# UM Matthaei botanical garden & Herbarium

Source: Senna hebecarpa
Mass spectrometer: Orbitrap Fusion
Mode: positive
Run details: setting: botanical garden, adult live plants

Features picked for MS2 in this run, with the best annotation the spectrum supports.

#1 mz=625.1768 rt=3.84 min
dominant (> 20 %): 301.070 [C16H13O6+] 343.081 [C18H15O7+] 313.071 [C17H13O6+] 367.081 [C20H15O7+] 397.091 [C21H17O8+] 427.102 [C22H19O9+] 409.091 445.112 [C22H21O10+]
intermediate (5–20 %): 359.076 [C18H15O8+] 383.075 [C20H15O8+] 463.125 [C22H23O11+] 461.106 [C22H21O11+] 329.065 [C17H13O7+] 479.119 [C22H23O12+] 443.097 [C22H19O10+] 413.086 [C21H17O9+] 391.081 85.029 [C4H5O2+] 217.097 425.085
minor (≤ 5 %): 379.080 144.081
-> Ion formula C28H33O16+; adduct and structure open.

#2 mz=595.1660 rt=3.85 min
dominant (> 20 %): 271.060 [C15H11O5+] 395.076 449.108 [C21H21O11+] 353.065 [C19H13O7+] 329.065 [C17H13O7+] 541.134 [C27H25O12+ loss of 3 H2O] 439.102 559.144 [C27H27O13+ loss of 2 H2O] 457.113 [C23H21O10+] 397.092 [C21H17O8+] 433.114 [C21H21O10+] 421.091 431.098 [C21H19O10+] 427.102 [C22H19O9+] 341.065 [C18H13O7+] 409.093 299.055 [C16H11O6+] 523.122 [C27H23O11+ loss of H8O4] 383.076 [C20H15O8+] 473.107 [C23H21O11+] 413.086 [C21H17O9+] 475.122 [C23H23O11+]
-> Ion formula C27H31O15+; adduct and structure open.

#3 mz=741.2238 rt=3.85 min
dominant (> 20 %): 271.060 [C15H11O5+] 433.113 [C21H21O10+] 595.165 [C27H31O15+]
intermediate (5–20 %): 217.097 85.029 [C4H5O2+] 144.081 71.050 [C4H7O+] 313.070 [C17H13O6+] 397.092 [C21H17O8+]
-> Ion C33H41O19+, likely [M+H]+ of C33H40O19; structure open.

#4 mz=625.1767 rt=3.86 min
dominant (> 20 %): 343.081 [C18H15O7+] 313.070 [C17H13O6+] 367.081 [C20H15O7+] 301.070 [C16H13O6+] 427.102 [C22H19O9+] 445.113 [C22H21O10+] 397.091 [C21H17O8+] 409.091 217.097 463.123 [C22H23O11+]
intermediate (5–20 %): 391.081 359.077 [C18H15O8+] 383.075 [C20H15O8+] 461.108 [C22H21O11+] 329.066 [C17H13O7+] 443.097 [C22H19O10+] 144.081 479.116 379.081 505.132 [C24H25O12+] 529.133 [C26H25O12+ loss of C2H8O4] 85.029 [C4H5O2+]
-> Ion formula C28H33O16+; adduct and structure open. Likely class: Flavonoids.

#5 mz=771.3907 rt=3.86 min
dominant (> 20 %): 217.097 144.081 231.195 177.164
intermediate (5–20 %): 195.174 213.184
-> No annotation.
